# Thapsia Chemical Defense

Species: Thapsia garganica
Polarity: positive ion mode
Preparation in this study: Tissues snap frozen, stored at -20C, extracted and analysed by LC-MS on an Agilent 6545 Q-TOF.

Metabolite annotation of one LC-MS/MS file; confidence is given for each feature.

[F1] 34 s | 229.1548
major: [70.0651 [C4H8N+ loss of C7H13NO3]]
minor: [41.0384 [C3H5+ loss of C8H16N2O3]; 43.0538 [C3H7+ loss of C8H14N2O3]; 58.0647 [C3H8N+ loss of C8H13NO3]; 96.0803 [C6H10N+ loss of C5H11NO3]; 142.0871]
Interpretation: Ion formula C11H21N2O3+; adduct and structure open. Class: Carboxylic acids and derivatives.
Possible structures for C11H20N2O3 [M]+ (probability): Tmap, CC(C(=O)N1CCCC1C(=O)[O-])[N+](C)(C)C: 30%; not listed: 70%

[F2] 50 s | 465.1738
major: [203.0518 [C6H12NaO6+]; 465.1732 [C21H30NaO10+ precursor]]
minor: [86.0584; 197.0944; 241.1197 [C14H18NaO2+]; 285.1095 [C15H18NaO4+ loss of C6H12O6]; 287.1206]
Interpretation: Ion C21H30NaO10+, likely [M+Na]+ of C21H30O10; structure open.

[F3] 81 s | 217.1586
major: [129.0691 [C10H9+ loss of C5H12O]; 131.0848 [C10H11+ loss of C5H10O]; 143.0854 [C11H11+ loss of C4H10O]; 156.0930 [C12H12+•]; 157.1018 [C12H13+ loss of C3H8O]]
minor: [69.0704 [C5H9+ loss of C10H12O]; 91.0536 [C7H7+ loss of C8H14O]; 105.0698 [C8H9+ loss of C7H12O]; 119.0827; 159.1146]
Interpretation: Ion formula C15H21O+; adduct and structure open.

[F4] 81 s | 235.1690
major: [157.0999 [C12H13+ loss of C3H10O2]; 189.1645 [C14H21+ loss of CH2O2]; 199.1478 [C15H19+ loss of 2 H2O]; 217.1593 [C15H21O+ loss of H2O]; 235.1690 [C15H23O2+ precursor]]
minor: [81.0694 [C6H9+ loss of C9H14O2]; 121.0997 [C9H13+ loss of C6H10O2]; 123.0806 [C8H11O+ loss of C7H12O]; 133.1011 [C10H13+ loss of C5H10O2]; 174.9690]
Interpretation: Ion formula C15H23O2+; adduct and structure open.

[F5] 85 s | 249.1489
major: [43.0180 [C2H3O+]; 81.0692 [C6H9+ loss of C9H12O3]; 105.0685 [C8H9+ loss of C7H12O3]; 133.1006 [C10H13+ loss of C5H8O3]; 143.0854 [C11H11+ loss of C4H10O3]; 145.1004 [C11H13+ loss of C4H8O3]; 157.1010 [C12H13+ loss of C3H8O3]; 175.1107 [C12H15O+ loss of C3H6O2]; 185.1305; 203.1423 [C14H19O+ loss of CH2O2]]
Interpretation: Ion formula C15H21O3+; adduct and structure open.

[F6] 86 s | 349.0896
major: [187.0358 [C9H8NaO3+ loss of C6H10O5]; 349.0891 [C15H18NaO8+ precursor]]
minor: [43.0176 [C2H3O+]; 151.1114 [C10H15O+ loss of C5H3NaO7]; 171.0800 [C12H11O+ loss of C3H7NaO7]; 173.1152; 185.0415 [C6H10NaO5+ loss of C9H8O3]; 245.1267; 259.1393; 289.0814]
Interpretation: Ion C15H18NaO8+, likely [M+Na]+ of C15H18O8; structure open.
Possible structures for C15H18O8 [M+Na]+ (probability): O=C(O)C=Cc1ccccc1OC1OC(CO)C(O)C(O)C1O: 16%; O=C(O)C=Cc1ccc(OC2OC(CO)C(O)C(O)C2O)cc1: 4%; O=C(C=Cc1ccccc1O)OC1OC(CO)C(O)C(O)C1O: 4%; Coumaroyl Hexoside, O=C(C=Cc1ccc(O)cc1)OC1OC(CO)C(O)C(O)C1O: 3%; not listed: 73%

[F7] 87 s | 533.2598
major: [127.0394 [C6H7O3+]; 149.0944; 191.1431 [C13H19O+]; 209.1539 [C13H21O2+]]
minor: [85.0271 [C4H5O2+]; 103.0390 [C4H7O3+]; 145.0493 [C6H9O4+]; 173.1314 [C13H17+]; 227.1653; 232.1416]
Interpretation: Ion C25H41O12+, likely [M+H]+ of C25H40O12; structure open.

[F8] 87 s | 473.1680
major: [85.0282 [C4H5O2+]; 103.0381 [C4H7O3+]; 127.0385 [C6H7O3+]; 145.0491 [C6H9O4+]; 167.0703 [C9H11O3+]]
minor: [97.0279 [C5H5O2+]; 109.0283 [C6H5O2+]; 149.0590 [C9H9O2+]; 169.0492 [C8H9O4+]; 187.0597 [C8H11O5+]]
Interpretation: Ion C21H29O12+, likely [M+H]+ of C21H28O12; structure open. Class: Saccharolipids.
Possible structures for C21H28O12 [M+H]+ (probability): COc1cc(C(C)=O)ccc1OC1OC(COC(=O)CC(C)(O)CC(=O)O)C(O)C(O)C1O (in silico): 8%; COc1ccc(C(C)=O)c(OC2OC(COC(=O)CC(C)(O)CC(=O)O)C(O)C(O)C2O)c1 (in silico): 3%; not listed: 89%

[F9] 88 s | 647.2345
major: [103.0386 [C4H7O3+]; 127.0386 [C6H7O3+]; 137.0594 [C8H9O2+]; 175.0748 [C11H11O2+]; 279.1011 [C18H15O3+]; 311.1274 [C19H19O4+]; 323.1275 [C20H19O4+]]
minor: [85.0281 [C4H5O2+]; 145.0495 [C6H9O4+]; 335.1261 [C21H19O4+]]
Interpretation: Ion formula C32H39O14+; adduct and structure open.

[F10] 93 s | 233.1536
major: [117.0698 [C9H9+ loss of C6H12O2]; 145.1015 [C11H13+ loss of C4H8O2]; 157.1015 [C12H13+ loss of C3H8O2]; 159.1161 [C12H15+ loss of C3H6O2]]
minor: [81.0699 [C6H9+ loss of C9H12O2]; 109.0999 [C8H13+ loss of C7H8O2]; 131.0854 [C10H11+ loss of C5H10O2]; 142.0769 [C11H10+•]; 160.1191; 233.1543 [C15H21O2+ precursor]]
Interpretation: Ion formula C15H21O2+; adduct and structure open.

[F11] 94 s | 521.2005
major: [245.0629 [C8H14NaO7+]; 289.0521 [C9H14NaO9+]]
minor: [85.0273 [C4H5O2+]; 203.0521 [C6H12NaO6+]; 227.0523 [C8H12NaO6+]; 273.1466; 315.1548 [C17H24NaO4+]; 404.1787; 435.1942; 477.2086 [C23H34NaO9+ loss of CO2]]
Interpretation: Ion C24H34NaO11+, likely [M+Na]+ of C24H34O11; structure open.

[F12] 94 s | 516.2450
major: [157.1007 [C12H13+]; 159.1164 [C12H15+]]
minor: [81.0693 [C6H9+]; 93.0692 [C7H9+]; 95.0848 [C7H11+]; 117.0697 [C9H9+]; 145.1004 [C11H13+]; 187.1483 [C14H19+]; 205.1596 [C14H21O+]; 233.1526 [C15H21O2+]]
Interpretation: Ion C24H38NO11+, likely [M+NH4]+ of C24H34O11; structure open. Class: Prenol lipids.

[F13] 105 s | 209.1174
major: [91.0536 [C7H7+ loss of C5H10O3]; 107.0855 [C8H11+ loss of C4H6O3]]
minor: [45.0334 [C2H5O+ loss of C10H12O2]; 57.0337 [C3H5O+ loss of C9H12O2]; 84.9594; 107.0491 [C7H7O+ loss of C5H10O2]; 135.0813]
Interpretation: Ion formula C12H17O3+; adduct and structure open.

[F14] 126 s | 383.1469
major: [215.0316 [C10H8NaO4+ loss of C10H16O2]; 351.1199 [C19H20NaO5+ loss of CH4O]; 383.1467 [C20H24NaO6+ precursor]]
minor: [214.0239; 365.1341 [C20H22NaO5+ loss of H2O]]
Interpretation: Ion C20H24NaO6+, likely [M+Na]+ of C20H24O6; structure open.

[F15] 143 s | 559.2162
major: [83.0490 [C5H7O+]; 277.1063 [C15H17O5+]; 299.0887; 399.1418; 499.1938; 559.2149 [C27H36NaO11+ precursor]]
minor: [189.0900 [C12H13O2+]; 271.0937; 311.1242 [C17H20NaO4+]; 377.1598 [C20H25O7+ loss of C7H11NaO4]]
Interpretation: Ion C27H36NaO11+, likely [M+Na]+ of C27H36O11; structure open. Class: Carboxylic acids and derivatives.

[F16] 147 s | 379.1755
major: [85.0640 [C5H9O+]; 161.0951 [C11H13O+]; 189.0904 [C12H13O2+ loss of C8H14O5]; 213.0900 [C14H13O2+ loss of C6H14O5]; 215.1058 [C14H15O2+ loss of C6H12O5]; 231.1006 [C14H15O3+ loss of C6H12O4]; 259.0960 [C15H15O4+ loss of C5H12O3]; 277.1074 [C15H17O5+ loss of C5H10O2]; 335.1493 [C18H23O6+ loss of C2H4O]; 379.1767 [C20H27O7+ precursor]]
Interpretation: Ion C20H27O7+, likely [M+H]+ of C20H26O7; structure open.

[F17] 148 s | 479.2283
major: [57.0697 [C4H9+]; 83.0490 [C5H7O+]; 85.0647 [C5H9O+]; 189.0898 [C12H13O2+]; 213.0908 [C14H13O2+]; 215.1058 [C14H15O2+]; 231.1011 [C14H15O3+]; 259.0958 [C15H15O4+]; 277.1057 [C15H17O5+]; 295.1167 [C15H19O6+ loss of C10H16O3]]
Interpretation: Ion C25H35O9+, likely [M+H]+ of C25H34O9; structure open.

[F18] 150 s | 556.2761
major: [147.0804 [C10H11O+]; 215.1066 [C14H15O2+]; 259.0965 [C15H15O4+]; 277.1065 [C15H17O5+]; 295.1159 [C15H19O6+]; 335.1478 [C18H23O6+]; 379.1760 [C20H27O7+ loss of C7H15NO4]]
minor: [161.0941; 213.0906 [C14H13O2+]; 251.0894 [C13H15O5+]]
Interpretation: Ion C27H42NO11+, likely [M+NH4]+ of C27H38O11; structure open.

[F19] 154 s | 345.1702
major: [81.0704 [C6H9+]; 239.1429 [C17H19O+ loss of C3H6O4]; 285.1494 [C18H21O3+ loss of C2H4O2]; 313.1429 [C19H21O4+ loss of CH4O]]
minor: [107.0845 [C8H11+]; 195.1157 [C15H15+ loss of C5H10O5]; 197.1326 [C15H17+ loss of C5H8O5]; 199.1461 [C15H19+ loss of C5H6O5]; 243.1363 [C16H19O2+ loss of C4H6O3]; 267.1357 [C18H19O2+ loss of C2H6O3]]
Interpretation: Ion C20H25O5+, likely [M+H]+ of C20H24O5; structure open.
Possible structures for C20H24O5 [M+H]+ (probability): C=C1CC23CC1CCC2C1(CCC=O)OC(=O)C(=C)C1C3C(=O)OC: 7%; C=C1CC23CC1CCC2C12OC1C1CC(C)(C(=O)O1)C2C3C(=O)OC: 5%; C=C1CC23CC1CCC2C12CC4OC4C(C)(C(=O)O1)C2C3C(=O)OC: 4%; not listed: 84%

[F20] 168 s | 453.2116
major: [43.0172 [C2H3O+]; 71.0849 [C5H11+]; 147.0801 [C10H11O+]; 189.0902 [C12H13O2+]; 233.0806 [C13H13O4+]; 251.0918 [C13H15O5+]; 277.1066 [C15H17O5+ loss of C8H16O4]; 295.1167 [C15H19O6+ loss of C8H14O3]; 349.1638 [C19H25O6+ loss of C4H8O3]]
minor: [99.0803 [C6H11O+]]
Interpretation: Ion C23H33O9+, likely [M+H]+ of C23H32O9; structure open.
